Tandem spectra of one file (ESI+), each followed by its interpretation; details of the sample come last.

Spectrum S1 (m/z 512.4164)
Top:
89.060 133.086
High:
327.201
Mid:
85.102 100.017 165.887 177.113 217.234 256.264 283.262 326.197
C26H58NO8+; most likely C26H54O8 as [M+NH4]+. No structure assigned. Class: Organooxygen compounds. It comes off at 1168 s. Collision energy 25.
Structure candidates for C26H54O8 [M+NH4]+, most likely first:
Dodecylheptaglycol, CCCCCCCCCCCCOCCOCCOCCOCCOCCOCCOCCO, p=30%
CCCCCCCCCCC(C)OCCOCCOCCOCCOCCOCCOCCO (in silico), p=5%
other, p=65%
Fragment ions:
85.102 = C6H13+
89.060 = C4H9O2+
133.086 = C6H13O3+
177.113 = C8H17O4+

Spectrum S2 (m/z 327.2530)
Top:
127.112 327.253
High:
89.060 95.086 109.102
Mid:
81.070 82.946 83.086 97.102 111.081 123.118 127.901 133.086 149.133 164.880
Composition C19H35O4+; not identified further. It comes off at 1170 s. Collision energy 25.
Fragment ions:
81.070 = C6H9+
83.086 = C6H11+
95.086 = C7H11+
97.102 = C7H13+
109.102 = C8H13+
111.081 = C7H11O+
123.118 = C9H15+
127.112 = C8H15O+
149.133 = C11H17+
327.253 = precursor

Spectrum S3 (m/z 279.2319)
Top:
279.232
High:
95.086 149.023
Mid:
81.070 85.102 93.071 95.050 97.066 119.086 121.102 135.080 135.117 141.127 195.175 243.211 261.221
Composition C18H31O2+; not identified further. Class: Fatty Acyls. It comes off at 1170 s. Collision energy 25.
Fragment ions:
81.070 = C6H9+
85.102 = C6H13+
93.071 = C7H9+
95.050 = C6H7O+
95.086 = C7H11+
97.066 = C6H9O+
119.086 = C9H11+
121.102 = C9H13+
135.117 = C10H15+
141.127 = C9H17O+
195.175 = C13H23O+ (C5H8O lost)
243.211 = C18H27+ (2 H2O lost)
279.232 = precursor

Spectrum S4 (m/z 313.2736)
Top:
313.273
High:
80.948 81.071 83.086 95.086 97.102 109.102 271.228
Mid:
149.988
Unassigned. It comes off at 1171 s. Collision energy 25.

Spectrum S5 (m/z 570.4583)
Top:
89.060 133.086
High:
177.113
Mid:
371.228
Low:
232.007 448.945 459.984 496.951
C29H64NO9+; most likely C29H60O9 as [M+NH4]+. No structure assigned. Class: Organooxygen compounds. It comes off at 1171 s. Collision energy 25.
Structure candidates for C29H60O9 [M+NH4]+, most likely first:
CCCCCCCCCCCC(C)OCCOCCOCCOCCOCCOCCOCCOCCO, p=26%
CCCCCCCCCCCCCOCCOCCOCCOCCOCCOCCOCCOCCO, p=14%
CCCCCCCCCCC(CC)OCCOCCOCCOCCOCCOCCOCCOCCO (in silico), p=4%
CCCCCCC(CCCCCC)OCCOCCOCCOCCOCCOCCOCCOCCO (in silico), p=3%
other, p=53%
Fragment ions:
89.060 = C4H9O2+
133.086 = C6H13O3+
177.113 = C8H17O4+

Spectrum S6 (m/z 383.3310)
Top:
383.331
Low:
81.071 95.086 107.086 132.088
Composition C27H43O+; not identified further. Class: Steroids and steroid derivatives. It comes off at 1174 s. Collision energy 25.
Structure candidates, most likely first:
3,5-cholestadien-7-one, CC(C)CCCC(C)C1CCC2C3C(=O)C=C4C=CCCC4(C)C3CCC12C as [M+H]+, p=35%
CC(C)CCCC(C)C1CCC2C3C(C=O)=C4C=CCCC4(C)C3CCC12C as [M+H]+, p=18%
CC(C)CCCC(C)C1CCC2C3C(O)C4OC45CC(O)CCC5(C)C3CCC12C as [M+H-2H2O]+, p=6%
CC(C)CCCC(C)C1CCC2C3CC=C4C(=O)C=CCC4(C)C3CCC12C as [M+H]+, p=5%
CC(C)CCCC(C)C1CCC2C3=CC=C4CC(=O)CCC4(C)C3CCC21C as [M+H]+, p=3%
other, p=33%
Fragment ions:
81.071 = C6H9+
95.086 = C7H11+
107.086 = C8H11+
383.331 = precursor

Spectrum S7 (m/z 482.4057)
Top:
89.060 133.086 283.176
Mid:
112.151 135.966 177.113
C25H56NO7+; most likely C25H52O7 as [M+NH4]+. No structure assigned. Class: Organooxygen compounds. It comes off at 1174 s. Collision energy 25.
Structure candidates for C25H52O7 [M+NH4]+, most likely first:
CCCCCCCCCCCCCOCCOCCOCCOCCOCCOCCO, p=28%
CCCCCCCCCCCC(C)OCCOCCOCCOCCOCCOCCO (in silico), p=6%
other, p=66%
Fragment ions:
283.176 = C12H27O7+

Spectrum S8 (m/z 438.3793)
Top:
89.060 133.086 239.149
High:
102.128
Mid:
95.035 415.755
Composition C23H52NO6+; not identified further. Class: Organooxygen compounds. It comes off at 1175 s. Collision energy 25.
Fragment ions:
95.035 = C2H7O4+
239.149 = C10H23O6+

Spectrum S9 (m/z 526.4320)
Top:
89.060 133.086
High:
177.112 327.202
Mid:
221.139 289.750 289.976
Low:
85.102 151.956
C27H60NO8+; most likely C27H56O8 as [M+NH4]+. No structure assigned. Class: Organooxygen compounds. It comes off at 1176 s. Collision energy 25.
Structure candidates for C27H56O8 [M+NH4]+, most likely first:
CCCCCCCCCCCCCOCCOCCOCCOCCOCCOCCOCCO, p=19%
CCCCCCCCCCCC(C)OCCOCCOCCOCCOCCOCCOCCO (in silico), p=10%
other, p=71%
Fragment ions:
85.102 = C6H13+
327.202 = C14H31O8+

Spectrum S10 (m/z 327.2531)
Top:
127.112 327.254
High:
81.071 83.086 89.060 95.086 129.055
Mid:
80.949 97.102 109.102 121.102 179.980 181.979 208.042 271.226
Composition C19H35O4+; not identified further. It comes off at 1178 s. Collision energy 25.
Fragment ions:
81.071 = C6H9+
83.086 = C6H11+
95.086 = C7H11+
97.102 = C7H13+
109.102 = C8H13+
121.102 = C9H13+
127.112 = C8H15O+
129.055 = C6H9O3+
327.254 = precursor

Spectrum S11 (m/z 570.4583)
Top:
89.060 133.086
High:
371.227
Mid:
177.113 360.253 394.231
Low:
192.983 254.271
C29H64NO9+; most likely C29H60O9 as [M+NH4]+. No structure assigned. Class: Organooxygen compounds. It comes off at 1179 s. Collision energy 25.
Structure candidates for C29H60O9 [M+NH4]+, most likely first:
CCCCCCCCCCCC(C)OCCOCCOCCOCCOCCOCCOCCOCCO, p=26%
CCCCCCCCCCCCCOCCOCCOCCOCCOCCOCCOCCOCCO, p=14%
CCCCCCCCCCC(CC)OCCOCCOCCOCCOCCOCCOCCOCCO (in silico), p=4%
CCCCCCC(CCCCCC)OCCOCCOCCOCCOCCOCCOCCOCCO (in silico), p=3%
other, p=53%
Fragment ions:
89.060 = C4H9O2+
133.086 = C6H13O3+
177.113 = C8H17O4+

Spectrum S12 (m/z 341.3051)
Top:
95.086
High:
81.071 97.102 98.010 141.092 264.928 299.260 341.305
Composition C21H41O3+; not identified further. It comes off at 1180 s. Collision energy 25.
Fragment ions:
81.071 = C6H9+
95.086 = C7H11+
97.102 = C7H13+
141.092 = C8H13O2+
299.260 = C18H35O3+ (C3H6 lost)
341.305 = precursor

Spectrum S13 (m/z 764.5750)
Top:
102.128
No confident match or formula. It comes off at 1181 s. Collision energy 25.

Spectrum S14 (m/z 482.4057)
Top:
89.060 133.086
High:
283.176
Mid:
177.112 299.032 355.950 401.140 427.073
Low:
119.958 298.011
C25H56NO7+; most likely C25H52O7 as [M+NH4]+. No structure assigned. Class: Organooxygen compounds. It comes off at 1182 s. Collision energy 25.
Structure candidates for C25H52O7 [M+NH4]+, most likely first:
CCCCCCCCCCCCCOCCOCCOCCOCCOCCOCCO, p=28%
CCCCCCCCCCCC(C)OCCOCCOCCOCCOCCOCCO (in silico), p=6%
other, p=66%
Fragment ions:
283.176 = C12H27O7+

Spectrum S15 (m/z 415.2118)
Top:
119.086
Tentative composition C24H31O6+. It comes off at 1184 s. Collision energy 25.
Structure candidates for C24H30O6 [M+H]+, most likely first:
Dimethyldibenzylidene sorbitol, Cc1ccc(C2OC3COC(c4ccc(C)c(C)c4)OC3C(C(O)CO)O2)cc1C, p=11%
CCc1ccc(C2OC3COC(c4ccc(CC)cc4)OC3C(C(O)CO)O2)cc1, p=7%
other, p=82%
Fragment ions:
119.086 = C9H11+

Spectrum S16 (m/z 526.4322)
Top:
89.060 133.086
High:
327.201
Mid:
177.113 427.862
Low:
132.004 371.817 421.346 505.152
C27H60NO8+; most likely C27H56O8 as [M+NH4]+. No structure assigned. Class: Organooxygen compounds. It comes off at 1184 s. Collision energy 25.
Structure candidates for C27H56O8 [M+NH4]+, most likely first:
CCCCCCCCCCCCCOCCOCCOCCOCCOCCOCCOCCO, p=19%
CCCCCCCCCCCC(C)OCCOCCOCCOCCOCCOCCOCCO (in silico), p=10%
other, p=71%

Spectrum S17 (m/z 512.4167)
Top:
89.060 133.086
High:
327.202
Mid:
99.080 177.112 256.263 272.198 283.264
C26H58NO8+; most likely C26H54O8 as [M+NH4]+. No structure assigned. Class: Organooxygen compounds. It comes off at 1185 s. Collision energy 25.
Structure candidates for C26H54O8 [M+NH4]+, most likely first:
Dodecylheptaglycol, CCCCCCCCCCCCOCCOCCOCCOCCOCCOCCOCCO, p=30%
CCCCCCCCCCC(C)OCCOCCOCCOCCOCCOCCOCCO (in silico), p=5%
other, p=65%
Fragment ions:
89.060 = C4H9O2+
99.080 = C6H11O+
133.086 = C6H13O3+
177.112 = C8H17O4+

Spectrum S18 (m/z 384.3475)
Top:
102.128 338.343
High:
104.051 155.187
Composition C23H46NO3+; not identified further. It comes off at 1188 s. Collision energy 25.
Fragment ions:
102.128 = C6H16N+
338.343 = C22H44NO+ (CH2O2 lost)

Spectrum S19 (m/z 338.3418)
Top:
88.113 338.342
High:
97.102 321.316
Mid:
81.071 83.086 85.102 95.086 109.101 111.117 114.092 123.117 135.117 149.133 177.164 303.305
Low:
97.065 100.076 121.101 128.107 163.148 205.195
Composition C22H44NO+; not identified further. Class: Fatty Acyls. It comes off at 1189 s. Collision energy 25.
Fragment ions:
81.071 = C6H9+
83.086 = C6H11+
85.102 = C6H13+
88.113 = C5H14N+
95.086 = C7H11+
97.065 = C6H9O+
97.102 = C7H13+
100.076 = C5H10NO+
109.101 = C8H13+
111.117 = C8H15+
114.092 = C6H12NO+
121.101 = C9H13+
123.117 = C9H15+
128.107 = C7H14NO+
135.117 = C10H15+
149.133 = C11H17+
163.148 = C12H19+
177.164 = C13H21+
321.316 = C22H41O+ (NH3 lost)
338.342 = precursor

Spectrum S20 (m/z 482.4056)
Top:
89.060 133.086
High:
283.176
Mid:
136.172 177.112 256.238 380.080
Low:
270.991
C25H56NO7+; most likely C25H52O7 as [M+NH4]+. No structure assigned. Class: Organooxygen compounds. It comes off at 1190 s. Collision energy 25.
Structure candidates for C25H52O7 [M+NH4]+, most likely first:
CCCCCCCCCCCCCOCCOCCOCCOCCOCCOCCO, p=28%
CCCCCCCCCCCC(C)OCCOCCOCCOCCOCCOCCO (in silico), p=6%
other, p=66%
Fragment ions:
283.176 = C12H27O7+

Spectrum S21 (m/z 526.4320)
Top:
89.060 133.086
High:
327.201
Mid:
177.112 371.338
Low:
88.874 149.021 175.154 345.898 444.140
C27H60NO8+; most likely C27H56O8 as [M+NH4]+. No structure assigned. Class: Organooxygen compounds. It comes off at 1193 s. Collision energy 25.
Structure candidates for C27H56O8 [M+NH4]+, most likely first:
CCCCCCCCCCCCCOCCOCCOCCOCCOCCOCCOCCO, p=19%
CCCCCCCCCCCC(C)OCCOCCOCCOCCOCCOCCOCCO (in silico), p=10%
other, p=71%

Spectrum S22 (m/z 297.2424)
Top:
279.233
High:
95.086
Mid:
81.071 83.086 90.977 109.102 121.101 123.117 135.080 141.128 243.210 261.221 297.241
Composition C18H33O3+; not identified further. It comes off at 1193 s. Collision energy 25.
Fragment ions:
81.071 = C6H9+
83.086 = C6H11+
95.086 = C7H11+
109.102 = C8H13+
121.101 = C9H13+
123.117 = C9H15+
141.128 = C9H17O+
279.233 = C18H31O2+ (H2O lost)
297.241 = precursor

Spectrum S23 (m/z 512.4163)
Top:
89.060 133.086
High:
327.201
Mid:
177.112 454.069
C26H58NO8+; most likely C26H54O8 as [M+NH4]+. No structure assigned. Class: Organooxygen compounds. It comes off at 1193 s. Collision energy 25.
Structure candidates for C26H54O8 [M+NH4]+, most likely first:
Dodecylheptaglycol, CCCCCCCCCCCCOCCOCCOCCOCCOCCOCCOCCO, p=30%
CCCCCCCCCCC(C)OCCOCCOCCOCCOCCOCCOCCO (in silico), p=5%
other, p=65%
Fragment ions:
89.060 = C4H9O2+
133.086 = C6H13O3+
177.112 = C8H17O4+

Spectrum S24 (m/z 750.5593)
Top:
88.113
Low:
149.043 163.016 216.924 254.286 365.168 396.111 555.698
Unassigned. It comes off at 1194 s. Collision energy 25.

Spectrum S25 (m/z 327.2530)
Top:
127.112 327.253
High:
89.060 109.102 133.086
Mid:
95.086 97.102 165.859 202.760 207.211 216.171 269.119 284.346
Composition C19H35O4+; not identified further. It comes off at 1194 s. Collision energy 25.
Fragment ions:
95.086 = C7H11+
97.102 = C7H13+
109.102 = C8H13+
127.112 = C8H15O+
207.211 = C15H27+
327.253 = precursor

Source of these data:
Species: Homo sapiens
Mass spectrometer: Thermo Q Exactive Orbitrap
This injection: a blank or control run
Medium: DMEM with 10% fetal bovine serum
Material: renal cancer cells
Genotype: control shRNA (shNC)
Extract: methanol-chloroform lipid extraction
Strain: RCC4
Method: positive ion mode
Data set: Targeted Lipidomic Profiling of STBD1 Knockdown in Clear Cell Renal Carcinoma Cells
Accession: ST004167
